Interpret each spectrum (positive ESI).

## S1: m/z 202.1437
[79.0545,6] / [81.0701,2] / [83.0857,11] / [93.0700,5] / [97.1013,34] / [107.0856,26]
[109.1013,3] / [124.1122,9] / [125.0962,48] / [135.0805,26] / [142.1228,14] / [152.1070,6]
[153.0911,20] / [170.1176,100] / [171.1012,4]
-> Ion formula C10H20NO3+; adduct and structure open. Likely class: Fatty Acyls. Retention 5.6 min.
Assigned peaks: 79.0545 C6H7+ loss of C4H13NO3; 83.0857 C6H11+ loss of C4H9NO3; 93.0700 C7H9+ loss of C3H11NO3; 97.1013 C7H13+ loss of C3H7NO3; 107.0856 C8H11+ loss of C2H9NO3; 124.1122 C8H14N+ loss of C2H6O3; 125.0962 C8H13O+ loss of C2H7NO2; 135.0805 C9H11O+ loss of CH9NO2; 142.1228 C8H16NO+ loss of C2H4O2; 152.1070 C9H14NO+ loss of CH6O2; 153.0911 C9H13O2+ loss of CH7NO; 170.1176 C9H16NO2+ loss of CH4O; 171.1012 C9H15O3+ loss of CH5N

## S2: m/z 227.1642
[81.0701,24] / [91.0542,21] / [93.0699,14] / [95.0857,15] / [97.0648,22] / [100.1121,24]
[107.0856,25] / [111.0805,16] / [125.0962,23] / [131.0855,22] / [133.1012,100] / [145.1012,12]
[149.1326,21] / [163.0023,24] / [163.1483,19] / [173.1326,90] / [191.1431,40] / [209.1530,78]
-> Ion formula C13H23O3+; adduct and structure open. Retention 8.2 min.
Assigned peaks: 81.0701 C6H9+ loss of C7H14O3; 91.0542 C7H7+ loss of C6H16O3; 93.0699 C7H9+ loss of C6H14O3; 95.0857 C7H11+ loss of C6H12O3; 97.0648 C6H9O+ loss of C7H14O2; 107.0856 C8H11+ loss of C5H12O3; 111.0805 C7H11O+ loss of C6H12O2; 125.0962 C8H13O+ loss of C5H10O2; 131.0855 C10H11+ loss of C3H12O3; 133.1012 C10H13+ loss of C3H10O3; 145.1012 C11H13+ loss of C2H10O3; 149.1326 C11H17+ loss of C2H6O3; 163.1483 C12H19+ loss of CH2O2 + H2O; 173.1326 C13H17+ loss of 3 H2O; 191.1431 C13H19O+ loss of 2 H2O; 209.1530 C13H21O2+ loss of H2O

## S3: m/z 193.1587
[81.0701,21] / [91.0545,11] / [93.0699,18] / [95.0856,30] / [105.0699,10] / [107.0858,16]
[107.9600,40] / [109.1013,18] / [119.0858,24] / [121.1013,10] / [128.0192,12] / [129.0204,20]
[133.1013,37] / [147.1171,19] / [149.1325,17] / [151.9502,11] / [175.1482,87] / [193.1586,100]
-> Ion formula C13H21O+; adduct and structure open. Possibly formed in the source. Retention 8.2 min.
Assigned peaks: 81.0701 C6H9+ loss of C7H12O; 91.0545 C7H7+ loss of C6H14O; 93.0699 C7H9+ loss of C6H12O; 95.0856 C7H11+ loss of C6H10O; 105.0699 C8H9+ loss of C5H12O; 107.0858 C8H11+ loss of C5H10O; 109.1013 C8H13+ loss of C5H8O; 119.0858 C9H11+ loss of C4H10O; 121.1013 C9H13+ loss of C4H8O; 133.1013 C10H13+ loss of C3H8O; 147.1171 C11H15+ loss of C2H6O; 149.1325 C11H17+ loss of C2H4O; 175.1482 C13H19+ loss of H2O; 193.1586 C13H21O+ precursor

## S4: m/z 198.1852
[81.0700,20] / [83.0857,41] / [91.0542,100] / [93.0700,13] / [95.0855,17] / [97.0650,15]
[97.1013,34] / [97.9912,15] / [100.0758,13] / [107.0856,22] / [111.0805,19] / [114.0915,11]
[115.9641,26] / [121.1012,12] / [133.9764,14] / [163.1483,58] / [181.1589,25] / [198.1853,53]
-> Ion formula C12H24NO+; adduct and structure open. Retention 7.4 min.
Assigned peaks: 81.0700 C6H9+ loss of C6H15NO; 83.0857 C6H11+ loss of C6H13NO; 91.0542 C7H7+ loss of C5H17NO; 93.0700 C7H9+ loss of C5H15NO; 95.0855 C7H11+ loss of C5H13NO; 97.0650 C6H9O+ loss of C6H15N; 97.1013 C7H13+ loss of C5H11NO; 100.0758 C5H10NO+ loss of C7H14; 107.0856 C8H11+ loss of C4H13NO; 111.0805 C7H11O+ loss of C5H13N; 114.0915 C6H12NO+ loss of C6H12; 121.1012 C9H13+ loss of C3H11NO; 163.1483 C12H19+ loss of H2O + NH3; 181.1589 C12H21O+ loss of NH3; 198.1853 C12H24NO+ precursor

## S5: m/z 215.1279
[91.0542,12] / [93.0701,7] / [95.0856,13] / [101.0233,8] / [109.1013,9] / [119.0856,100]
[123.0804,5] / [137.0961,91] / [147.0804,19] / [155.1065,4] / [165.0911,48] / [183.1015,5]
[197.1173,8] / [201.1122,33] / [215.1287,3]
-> C11H19O4+; most likely C11H18O4 as [M+H]+. No structure assigned. Retention 6.9 min.
Chance of each structure for C11H18O4 [M+H]+: 3-cyclohexyl-4-methoxy-4-oxobutanoic acid, COC(=O)C(CC(=O)O)C1CCCCC1 0.08; 2-(cyclohexylmethyl)-3-methoxy-3-oxopropanoic acid, COC(=O)C(CC1CCCCC1)C(=O)O 0.04; not listed 0.88
Assigned peaks: 91.0542 C7H7+ loss of C4H12O4; 93.0701 C7H9+ loss of C4H10O4; 95.0856 C7H11+ loss of C4H8O4; 101.0233 C4H5O3+ loss of C7H14O; 109.1013 C8H13+ loss of C3H6O4; 119.0856 C9H11+ loss of C2H8O4; 123.0804 C8H11O+ loss of C3H8O3; 137.0961 C9H13O+ loss of C2H6O3; 147.0804 C10H11O+ loss of CH8O3; 165.0911 C10H13O2+ loss of CH6O2; 183.1015 C10H15O3+ loss of CH4O; 197.1173 C11H17O3+ loss of H2O; 201.1122 C10H17O4+ loss of CH2; 215.1287 C11H19O4+ precursor

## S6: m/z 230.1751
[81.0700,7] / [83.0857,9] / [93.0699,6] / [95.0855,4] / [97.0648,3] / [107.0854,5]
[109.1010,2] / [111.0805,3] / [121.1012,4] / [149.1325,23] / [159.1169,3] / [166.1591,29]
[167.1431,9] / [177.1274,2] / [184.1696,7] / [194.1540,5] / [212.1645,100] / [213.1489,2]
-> C12H24NO3+; most likely C12H23NO3 as [M+H]+. No structure assigned. Retention 6.6 min.
Chance of each structure for C12H23NO3 [M+H]+: 12-amino-12-oxododecanoic acid, NC(=O)CCCCCCCCCCC(=O)O (in silico) 0.21; not listed 0.79
Assigned peaks: 81.0700 C6H9+ loss of C6H15NO3; 83.0857 C6H11+ loss of C6H13NO3; 93.0699 C7H9+ loss of C5H15NO3; 107.0854 C8H11+ loss of C4H13NO3; 149.1325 C11H17+ loss of CH7NO3; 166.1591 C11H20N+ loss of CH2O2 + H2O; 167.1431 C11H19O+ loss of CH5NO2; 184.1696 C11H22NO+ loss of CH2O2; 194.1540 C12H20NO+ loss of 2 H2O; 212.1645 C12H22NO2+ loss of H2O

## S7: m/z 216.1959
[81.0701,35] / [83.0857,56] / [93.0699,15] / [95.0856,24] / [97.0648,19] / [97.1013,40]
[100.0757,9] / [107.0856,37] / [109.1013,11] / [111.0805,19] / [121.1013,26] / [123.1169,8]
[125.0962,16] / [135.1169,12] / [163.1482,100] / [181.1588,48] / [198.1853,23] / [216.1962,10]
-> Ion formula C12H26NO2+; adduct and structure open. Retention 6.8 min.
Assigned peaks: 81.0701 C6H9+ loss of C6H17NO2; 83.0857 C6H11+ loss of C6H15NO2; 93.0699 C7H9+ loss of C5H17NO2; 95.0856 C7H11+ loss of C5H15NO2; 97.0648 C6H9O+ loss of C6H17NO; 97.1013 C7H13+ loss of C5H13NO2; 100.0757 C5H10NO+ loss of C7H16O; 107.0856 C8H11+ loss of C4H15NO2; 109.1013 C8H13+ loss of C4H13NO2; 111.0805 C7H11O+ loss of C5H15NO; 121.1013 C9H13+ loss of C3H13NO2; 123.1169 C9H15+ loss of C3H11NO2; 135.1169 C10H15+ loss of C2H11NO2; 163.1482 C12H19+ loss of 2 H2O + NH3; 181.1588 C12H21O+ loss of H2O + NH3; 198.1853 C12H24NO+ loss of H2O; 216.1962 C12H26NO2+ precursor

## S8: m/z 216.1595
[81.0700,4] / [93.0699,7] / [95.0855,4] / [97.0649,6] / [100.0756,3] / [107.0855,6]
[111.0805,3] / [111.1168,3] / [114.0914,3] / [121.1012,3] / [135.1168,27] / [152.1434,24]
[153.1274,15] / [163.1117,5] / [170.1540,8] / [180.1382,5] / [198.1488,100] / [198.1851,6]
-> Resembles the [M+H]+ spectrum of a known compound (CCCC(C)CC(CN)CC(=O)O, m/z 188.1645); the precursor differs by +CO. (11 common, 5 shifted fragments) Ion C11H22NO3+, neutral C11H21NO3. The scaffold is a hypothesis. Retention 5.8 min.
Assigned peaks: 81.0700 C6H9+ loss of C5H13NO3; 93.0699 C7H9+ loss of C4H13NO3; 95.0855 C7H11+ loss of C4H11NO3; 97.0649 C6H9O+ loss of C5H13NO2; 100.0756 C5H10NO+ loss of C6H12O2; 107.0855 C8H11+ loss of C3H11NO3; 111.0805 C7H11O+ loss of C4H11NO2; 111.1168 C8H15+ loss of C3H7NO3; 135.1168 C10H15+ loss of CH7NO3; 152.1434 C10H18N+ loss of CH2O2 + H2O; 153.1274 C10H17O+ loss of CH5NO2; 163.1117 C11H15O+ loss of 2 H2O + NH3; 170.1540 C10H20NO+ loss of CH2O2; 180.1382 C11H18NO+ loss of 2 H2O; 198.1488 C11H20NO2+ loss of H2O

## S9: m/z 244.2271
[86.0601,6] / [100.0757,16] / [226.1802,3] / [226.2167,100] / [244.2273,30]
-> C14H30NO2+; most likely C14H29NO2 as [M+H]+. No structure assigned. Retention 7.6 min.
Assigned peaks: 86.0601 C4H8NO+ loss of C10H22O; 100.0757 C5H10NO+ loss of C9H20O; 226.2167 C14H28NO+ loss of H2O; 244.2273 C14H30NO2+ precursor

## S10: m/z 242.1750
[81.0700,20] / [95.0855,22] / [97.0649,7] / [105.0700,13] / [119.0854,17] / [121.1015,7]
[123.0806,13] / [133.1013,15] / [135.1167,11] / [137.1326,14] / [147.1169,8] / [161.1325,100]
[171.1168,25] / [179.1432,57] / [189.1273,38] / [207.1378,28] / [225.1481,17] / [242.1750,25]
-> Ion formula C13H24NO3+; adduct and structure open. Retention 6.4 min.
Assigned peaks: 81.0700 C6H9+ loss of C7H15NO3; 95.0855 C7H11+ loss of C6H13NO3; 97.0649 C6H9O+ loss of C7H15NO2; 105.0700 C8H9+ loss of C5H15NO3; 119.0854 C9H11+ loss of C4H13NO3; 121.1015 C9H13+ loss of C4H11NO3; 123.0806 C8H11O+ loss of C5H13NO2; 133.1013 C10H13+ loss of C3H11NO3; 135.1167 C10H15+ loss of C3H9NO3; 137.1326 C10H17+ loss of C3H7NO3; 147.1169 C11H15+ loss of C2H9NO3; 161.1325 C12H17+ loss of CH7NO3; 171.1168 C13H15+ loss of H9NO3; 179.1432 C12H19O+ loss of CH5NO2; 189.1273 C13H17O+ loss of 2 H2O + NH3; 207.1378 C13H19O2+ loss of H2O + NH3; 225.1481 C13H21O3+ loss of NH3; 242.1750 C13H24NO3+ precursor

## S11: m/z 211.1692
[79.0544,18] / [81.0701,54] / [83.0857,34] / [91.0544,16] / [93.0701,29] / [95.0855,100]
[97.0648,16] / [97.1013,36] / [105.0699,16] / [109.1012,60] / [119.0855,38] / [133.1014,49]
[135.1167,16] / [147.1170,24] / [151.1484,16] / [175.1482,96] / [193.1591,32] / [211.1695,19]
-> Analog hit: 3-hydroxylauric acid | CCCCCCCCCC(O)CC(=O)O | [M+H-H2O]+ | delta +12.0000 | +C. 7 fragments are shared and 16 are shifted. Ion formula C13H23O2+. The scaffold is a hypothesis. Retention 8.2 min.
Assigned peaks: 79.0544 C6H7+ loss of C7H16O2; 81.0701 C6H9+ loss of C7H14O2; 83.0857 C6H11+ loss of C7H12O2; 91.0544 C7H7+ loss of C6H16O2; 93.0701 C7H9+ loss of C6H14O2; 95.0855 C7H11+ loss of C6H12O2; 97.0648 C6H9O+ loss of C7H14O; 97.1013 C7H13+ loss of C6H10O2; 105.0699 C8H9+ loss of C5H14O2; 109.1012 C8H13+ loss of C5H10O2; 133.1014 C10H13+ loss of C3H10O2; 135.1167 C10H15+ loss of C3H8O2; 147.1170 C11H15+ loss of C2H8O2; 151.1484 C11H19+ loss of C2H4O2; 175.1482 C13H19+ loss of 2 H2O; 193.1591 C13H21O+ loss of H2O; 211.1695 C13H23O2+ precursor

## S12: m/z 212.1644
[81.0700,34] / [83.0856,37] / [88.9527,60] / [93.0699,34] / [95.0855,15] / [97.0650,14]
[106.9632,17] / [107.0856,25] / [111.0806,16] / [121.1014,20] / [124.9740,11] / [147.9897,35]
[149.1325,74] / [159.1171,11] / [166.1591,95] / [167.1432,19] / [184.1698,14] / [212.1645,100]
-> Ion formula C12H22NO2+; adduct and structure open. Retention 6.6 min.
Chance of each structure: azacyclotridecane-2,13-dione, O=C1CCCCCCCCCCC(=O)N1 as [M+H]+ 0.16; 12-amino-12-oxododecanoic acid, NC(=O)CCCCCCCCCCC(=O)O as [M+H-H2O]+ (in silico) 0.09; not listed 0.75
Assigned peaks: 81.0700 C6H9+ loss of C6H13NO2; 83.0856 C6H11+ loss of C6H11NO2; 93.0699 C7H9+ loss of C5H13NO2; 95.0855 C7H11+ loss of C5H11NO2; 97.0650 C6H9O+ loss of C6H13NO; 107.0856 C8H11+ loss of C4H11NO2; 111.0806 C7H11O+ loss of C5H11NO; 121.1014 C9H13+ loss of C3H9NO2; 149.1325 C11H17+ loss of CH5NO2; 159.1171 C12H15+ loss of 2 H2O + NH3; 166.1591 C11H20N+ loss of CH2O2; 167.1432 C11H19O+ loss of CH3NO; 184.1698 C11H22NO+ loss of CO; 212.1645 C12H22NO2+ precursor

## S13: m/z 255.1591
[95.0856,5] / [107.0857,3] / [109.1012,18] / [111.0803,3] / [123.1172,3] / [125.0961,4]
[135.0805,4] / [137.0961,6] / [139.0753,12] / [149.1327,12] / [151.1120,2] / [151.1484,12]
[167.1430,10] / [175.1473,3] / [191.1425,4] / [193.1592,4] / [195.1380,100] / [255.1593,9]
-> Ion formula C14H23O4+; adduct and structure open. Retention 8.4 min.
Assigned peaks: 95.0856 C7H11+ loss of C7H12O4; 109.1012 C8H13+ loss of C6H10O4; 125.0961 C8H13O+ loss of C6H10O3; 135.0805 C9H11O+ loss of C5H12O3; 137.0961 C9H13O+ loss of C5H10O3; 139.0753 C8H11O2+ loss of C6H12O2; 149.1327 C11H17+ loss of C3H6O4; 151.1484 C11H19+ loss of C3H4O4; 167.1430 C11H19O+ loss of C3H4O3; 195.1380 C12H19O2+ loss of C2H4O2; 255.1593 C14H23O4+ precursor

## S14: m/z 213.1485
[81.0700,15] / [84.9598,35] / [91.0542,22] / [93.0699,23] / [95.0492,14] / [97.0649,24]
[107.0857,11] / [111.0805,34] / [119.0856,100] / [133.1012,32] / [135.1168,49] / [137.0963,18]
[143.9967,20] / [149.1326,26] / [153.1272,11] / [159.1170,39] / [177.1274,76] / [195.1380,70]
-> C12H21O3+; most likely C12H20O3 as [M+H]+. No structure assigned. Retention 7.2 min.
Assigned peaks: 81.0700 C6H9+ loss of C6H12O3; 91.0542 C7H7+ loss of C5H14O3; 93.0699 C7H9+ loss of C5H12O3; 95.0492 C6H7O+ loss of C6H14O2; 97.0649 C6H9O+ loss of C6H12O2; 107.0857 C8H11+ loss of C4H10O3; 111.0805 C7H11O+ loss of C5H10O2; 119.0856 C9H11+ loss of C3H10O3; 133.1012 C10H13+ loss of C2H8O3; 135.1168 C10H15+ loss of C2H6O3; 137.0963 C9H13O+ loss of C3H8O2; 149.1326 C11H17+ loss of CH2O2 + H2O; 153.1272 C10H17O+ loss of C2H4O2; 159.1170 C12H15+ loss of 3 H2O; 177.1274 C12H17O+ loss of 2 H2O; 195.1380 C12H19O2+ loss of H2O

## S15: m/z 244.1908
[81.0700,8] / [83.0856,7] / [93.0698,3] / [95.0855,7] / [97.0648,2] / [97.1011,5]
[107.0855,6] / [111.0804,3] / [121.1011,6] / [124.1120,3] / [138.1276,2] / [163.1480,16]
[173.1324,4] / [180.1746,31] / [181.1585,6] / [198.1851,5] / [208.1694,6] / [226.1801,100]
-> C13H26NO3+; most likely C13H25NO3 as [M+H]+. No structure assigned. Retention 7.4 min.
Chance of each structure for C13H25NO3 [M+H]+: 13-amino-13-oxotridecanoic acid, NC(=O)CCCCCCCCCCCC(=O)O (in silico) 0.21; not listed 0.79
Assigned peaks: 81.0700 C6H9+ loss of C7H17NO3; 83.0856 C6H11+ loss of C7H15NO3; 95.0855 C7H11+ loss of C6H15NO3; 97.1011 C7H13+ loss of C6H13NO3; 107.0855 C8H11+ loss of C5H15NO3; 121.1011 C9H13+ loss of C4H13NO3; 163.1480 C12H19+ loss of CH7NO3; 173.1324 C13H17+ loss of H9NO3; 180.1746 C12H22N+ loss of CH2O2 + H2O; 181.1585 C12H21O+ loss of CH5NO2; 198.1851 C12H24NO+ loss of CH2O2; 208.1694 C13H22NO+ loss of 2 H2O; 226.1801 C13H24NO2+ loss of H2O

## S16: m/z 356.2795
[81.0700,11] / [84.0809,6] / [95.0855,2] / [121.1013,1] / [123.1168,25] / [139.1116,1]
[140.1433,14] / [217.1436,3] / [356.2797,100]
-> Ion formula C20H38NO4+; adduct and structure open. Retention 7.7 min.
Assigned peaks: 81.0700 C6H9+; 84.0809 C5H10N+; 95.0855 C7H11+; 121.1013 C9H13+; 123.1168 C9H15+; 139.1116 C9H15O+; 140.1433 C9H18N+; 217.1436 C11H21O4+ loss of C9H17N; 356.2797 C20H38NO4+ precursor

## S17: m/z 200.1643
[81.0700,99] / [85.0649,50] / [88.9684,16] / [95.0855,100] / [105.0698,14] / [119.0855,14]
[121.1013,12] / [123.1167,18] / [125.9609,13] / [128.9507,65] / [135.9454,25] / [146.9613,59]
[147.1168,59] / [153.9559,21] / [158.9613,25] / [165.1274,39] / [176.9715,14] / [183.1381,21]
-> Ion formula C11H22NO2+; adduct and structure open. Retention 6.3 min.
Assigned peaks: 81.0700 C6H9+ loss of C5H13NO2; 85.0649 C5H9O+ loss of C6H13NO; 95.0855 C7H11+ loss of C4H11NO2; 105.0698 C8H9+ loss of C3H13NO2; 119.0855 C9H11+ loss of C2H11NO2; 121.1013 C9H13+ loss of C2H9NO2; 123.1167 C9H15+ loss of C2H7NO2; 147.1168 C11H15+ loss of 2 H2O + NH3; 165.1274 C11H17O+ loss of H2O + NH3; 183.1381 C11H19O2+ loss of NH3

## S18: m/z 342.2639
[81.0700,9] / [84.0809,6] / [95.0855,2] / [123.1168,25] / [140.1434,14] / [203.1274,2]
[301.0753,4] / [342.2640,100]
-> Ion formula C19H36NO4+; adduct and structure open. Retention 6.3 min.
Assigned peaks: 81.0700 C6H9+; 84.0809 C5H10N+; 95.0855 C7H11+; 123.1168 C9H15+; 140.1434 C9H18N+; 203.1274 C10H19O4+ loss of C9H17N; 342.2640 C19H36NO4+ precursor

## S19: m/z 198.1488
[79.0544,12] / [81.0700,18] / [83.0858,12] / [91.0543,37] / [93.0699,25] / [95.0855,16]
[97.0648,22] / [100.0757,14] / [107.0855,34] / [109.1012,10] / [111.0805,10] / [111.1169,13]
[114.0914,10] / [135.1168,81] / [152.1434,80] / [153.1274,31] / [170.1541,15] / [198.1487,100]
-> Ion formula C11H20NO2+; adduct and structure open. Retention 5.8 min.
Assigned peaks: 79.0544 C6H7+ loss of C5H13NO2; 81.0700 C6H9+ loss of C5H11NO2; 83.0858 C6H11+ loss of C5H9NO2; 91.0543 C7H7+ loss of C4H13NO2; 93.0699 C7H9+ loss of C4H11NO2; 95.0855 C7H11+ loss of C4H9NO2; 97.0648 C6H9O+ loss of C5H11NO; 100.0757 C5H10NO+ loss of C6H10O; 107.0855 C8H11+ loss of C3H9NO2; 109.1012 C8H13+ loss of C3H7NO2; 111.0805 C7H11O+ loss of C4H9NO; 111.1169 C8H15+ loss of C3H5NO2; 114.0914 C6H12NO+ loss of C5H8O; 135.1168 C10H15+ loss of CH5NO2; 152.1434 C10H18N+ loss of CH2O2; 153.1274 C10H17O+ loss of CH3NO; 170.1541 C10H20NO+ loss of CO; 198.1487 C11H20NO2+ precursor

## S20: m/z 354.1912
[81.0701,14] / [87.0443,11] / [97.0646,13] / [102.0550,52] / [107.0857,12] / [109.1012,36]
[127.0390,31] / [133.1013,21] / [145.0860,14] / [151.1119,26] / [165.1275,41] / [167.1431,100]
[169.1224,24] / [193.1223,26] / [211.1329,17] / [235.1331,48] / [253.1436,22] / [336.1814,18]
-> Ion formula C18H28NO6+; adduct and structure open. Retention 6.9 min.
Assigned peaks: 81.0701 C6H9+; 87.0443 C4H7O2+; 97.0646 C6H9O+; 102.0550 C4H8NO2+; 107.0857 C8H11+; 109.1012 C8H13+; 127.0390 C6H7O3+; 133.1013 C10H13+; 145.0860 C7H13O3+; 151.1119 C10H15O+; 165.1275 C11H17O+ loss of C7H11NO5; 167.1431 C11H19O+ loss of C7H9NO5; 169.1224 C10H17O2+ loss of C8H11NO4; 193.1223 C12H17O2+ loss of C6H11NO4; 211.1329 C12H19O3+ loss of C6H9NO3; 235.1331 C14H19O3+ loss of C4H9NO3; 253.1436 C14H21O4+ loss of C4H7NO2; 336.1814 C18H26NO5+ loss of H2O

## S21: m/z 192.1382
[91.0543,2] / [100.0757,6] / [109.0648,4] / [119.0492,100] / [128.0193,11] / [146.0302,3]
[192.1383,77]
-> Ion formula C12H18NO+; adduct and structure open. Retention 7.9 min.
Assigned peaks: 100.0757 C5H10NO+ loss of C7H8; 119.0492 C8H7O+ loss of C4H11N; 192.1383 C12H18NO+ precursor

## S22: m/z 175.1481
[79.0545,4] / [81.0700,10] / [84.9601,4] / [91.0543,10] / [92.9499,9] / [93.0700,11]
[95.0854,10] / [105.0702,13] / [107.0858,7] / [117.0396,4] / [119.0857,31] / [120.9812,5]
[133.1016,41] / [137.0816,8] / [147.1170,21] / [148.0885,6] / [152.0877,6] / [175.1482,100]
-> Ion formula C13H19+; adduct and structure open. Retention 8.2 min.
Assigned peaks: 79.0545 C6H7+ loss of C7H12; 81.0700 C6H9+ loss of C7H10; 91.0543 C7H7+ loss of C6H12; 93.0700 C7H9+ loss of C6H10; 95.0854 C7H11+ loss of C6H8; 105.0702 C8H9+ loss of C5H10; 107.0858 C8H11+ loss of C5H8; 119.0857 C9H11+ loss of C4H8; 133.1016 C10H13+ loss of C3H6; 147.1170 C11H15+ loss of C2H4; 175.1482 C13H19+ precursor

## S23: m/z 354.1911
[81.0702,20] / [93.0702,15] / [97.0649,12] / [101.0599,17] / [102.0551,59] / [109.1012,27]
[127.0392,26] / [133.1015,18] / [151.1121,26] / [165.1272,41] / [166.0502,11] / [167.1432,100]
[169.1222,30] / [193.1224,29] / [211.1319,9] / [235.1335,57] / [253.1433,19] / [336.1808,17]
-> Ion formula C18H28NO6+; adduct and structure open. Likely class: Carboxylic acids and derivatives. Retention 8.1 min.
Assigned peaks: 81.0702 C6H9+; 93.0702 C7H9+; 97.0649 C6H9O+; 101.0599 C5H9O2+; 102.0551 C4H8NO2+; 109.1012 C8H13+; 127.0392 C6H7O3+; 133.1015 C10H13+; 151.1121 C10H15O+; 165.1272 C11H17O+ loss of C7H11NO5; 166.0502 C8H8NO3+ loss of C10H20O3; 167.1432 C11H19O+ loss of C7H9NO5; 169.1222 C10H17O2+ loss of C8H11NO4; 193.1224 C12H17O2+ loss of C6H11NO4; 235.1335 C14H19O3+ loss of C4H9NO3; 253.1433 C14H21O4+ loss of C4H7NO2; 336.1808 C18H26NO5+ loss of H2O

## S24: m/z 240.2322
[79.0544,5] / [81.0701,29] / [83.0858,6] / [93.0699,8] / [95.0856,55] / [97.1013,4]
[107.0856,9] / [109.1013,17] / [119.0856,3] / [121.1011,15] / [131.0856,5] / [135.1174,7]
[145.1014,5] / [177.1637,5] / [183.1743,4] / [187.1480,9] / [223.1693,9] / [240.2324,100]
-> Ion formula C15H30NO+; adduct and structure open. Retention 8.6 min.
Assigned peaks: 79.0544 C6H7+ loss of C9H23NO; 81.0701 C6H9+ loss of C9H21NO; 83.0858 C6H11+ loss of C9H19NO; 93.0699 C7H9+ loss of C8H21NO; 95.0856 C7H11+ loss of C8H19NO; 97.1013 C7H13+ loss of C8H17NO; 107.0856 C8H11+ loss of C7H19NO; 109.1013 C8H13+ loss of C7H17NO; 119.0856 C9H11+ loss of C6H19NO; 121.1011 C9H13+ loss of C6H17NO; 177.1637 C13H21+ loss of C2H9NO; 183.1743 C12H23O+ loss of C3H7N; 240.2324 C15H30NO+ precursor

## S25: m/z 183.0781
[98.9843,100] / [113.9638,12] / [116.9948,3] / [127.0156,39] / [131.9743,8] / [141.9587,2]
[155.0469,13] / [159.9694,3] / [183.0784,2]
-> Triethyl phosphate, CCOP(=O)(OCC)OCC; C6H15O4P, [M+H]+. No standard was run. Retention 5.4 min.
Chance of each structure for C6H15O4P [M+H]+: Triethyl phosphate, CCOP(=O)(OCC)OCC 0.97; not listed 0.03
Assigned peaks: 98.9843 H4O4P+ loss of C6H12; 127.0156 C2H8O4P+ loss of C4H8; 155.0469 C4H12O4P+ loss of C2H4; 183.0784 C6H16O4P+ precursor

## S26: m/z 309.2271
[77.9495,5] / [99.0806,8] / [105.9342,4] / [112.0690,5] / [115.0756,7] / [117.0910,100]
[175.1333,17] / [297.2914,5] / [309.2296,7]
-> C15H33O6+; most likely C15H32O6 as [M+H]+. No structure assigned. Likely class: Organooxygen compounds. Retention 5.6 min.
Chance of each structure for C15H32O6 [M+H]+: PPG (5), CC(O)COC(C)COC(C)COC(C)COC(C)CO 0.20; OCCCOCCCOCCCOCCCOCCCO 0.10; CC(O)COCC(C)OC(C)COCC(C)OC(C)CO 0.08; CC(O)COC(C)COCC(C)OCC(C)OCC(C)O 0.05; CC(O)COCC(C)OCC(C)OCC(C)OCC(C)O (in silico) 0.03; not listed 0.54
Assigned peaks: 99.0806 C6H11O+; 115.0756 C6H11O2+ loss of C9H22O4; 117.0910 C6H13O2+ loss of C9H20O4; 175.1333 C9H19O3+ loss of C6H14O3; 309.2296 C15H33O6+ precursor

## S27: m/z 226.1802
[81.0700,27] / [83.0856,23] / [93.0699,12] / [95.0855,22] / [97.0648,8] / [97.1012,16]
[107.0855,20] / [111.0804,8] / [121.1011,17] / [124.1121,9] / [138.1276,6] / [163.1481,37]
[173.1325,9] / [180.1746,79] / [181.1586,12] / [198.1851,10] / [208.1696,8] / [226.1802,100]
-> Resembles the [M+H-H2O]+ spectrum of Brassylic acid (O=C(O)CCCCCCCCCCCC(=O)O, m/z 227.1642); the precursor differs by +HN -O. 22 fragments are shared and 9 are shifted. Ion formula C13H24NO2+. Probably O replaced by NH (such as acid to amide); the site is not known. The link is tentative. Retention 7.4 min.
Assigned peaks: 81.0700 C6H9+ loss of C7H15NO2; 83.0856 C6H11+ loss of C7H13NO2; 93.0699 C7H9+ loss of C6H15NO2; 95.0855 C7H11+ loss of C6H13NO2; 97.0648 C6H9O+ loss of C7H15NO; 97.1012 C7H13+ loss of C6H11NO2; 107.0855 C8H11+ loss of C5H13NO2; 111.0804 C7H11O+ loss of C6H13NO; 121.1011 C9H13+ loss of C4H11NO2; 124.1121 C8H14N+ loss of C5H10O2; 138.1276 C9H16N+ loss of C4H8O2; 163.1481 C12H19+ loss of CH5NO2; 173.1325 C13H17+ loss of 2 H2O + NH3; 180.1746 C12H22N+ loss of CH2O2; 181.1586 C12H21O+ loss of CH3NO; 208.1696 C13H22NO+ loss of H2O; 226.1802 C13H24NO2+ precursor

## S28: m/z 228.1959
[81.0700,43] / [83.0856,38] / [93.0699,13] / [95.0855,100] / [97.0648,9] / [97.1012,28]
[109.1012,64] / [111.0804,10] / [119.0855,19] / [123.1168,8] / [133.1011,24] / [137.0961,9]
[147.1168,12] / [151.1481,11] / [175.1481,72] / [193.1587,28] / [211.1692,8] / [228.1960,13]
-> Ion formula C13H26NO2+; adduct and structure open. Likely class: Fatty Acyls. Retention 8.2 min.
Assigned peaks: 81.0700 C6H9+ loss of C7H17NO2; 83.0856 C6H11+ loss of C7H15NO2; 93.0699 C7H9+ loss of C6H17NO2; 95.0855 C7H11+ loss of C6H15NO2; 97.0648 C6H9O+ loss of C7H17NO; 97.1012 C7H13+ loss of C6H13NO2; 109.1012 C8H13+ loss of C5H13NO2; 111.0804 C7H11O+ loss of C6H15NO; 119.0855 C9H11+ loss of C4H15NO2; 123.1168 C9H15+ loss of C4H11NO2; 133.1011 C10H13+ loss of C3H13NO2; 147.1168 C11H15+ loss of C2H11NO2; 151.1481 C11H19+ loss of C2H7NO2; 175.1481 C13H19+ loss of 2 H2O + NH3; 193.1587 C13H21O+ loss of H2O + NH3; 211.1692 C13H23O2+ loss of NH3; 228.1960 C13H26NO2+ precursor

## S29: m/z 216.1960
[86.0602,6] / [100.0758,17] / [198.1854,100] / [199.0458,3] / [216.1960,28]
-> C12H26NO2+; most likely C12H25NO2 as [M+H]+. No structure assigned. Retention 5.8 min.
Assigned peaks: 86.0602 C4H8NO+ loss of C8H18O; 100.0758 C5H10NO+ loss of C7H16O; 198.1854 C12H24NO+ loss of H2O; 216.1960 C12H26NO2+ precursor

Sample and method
Instrument: Q Exactive
This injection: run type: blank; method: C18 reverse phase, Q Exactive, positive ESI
Project: Lab ETNP 2017 and 2018
Accession: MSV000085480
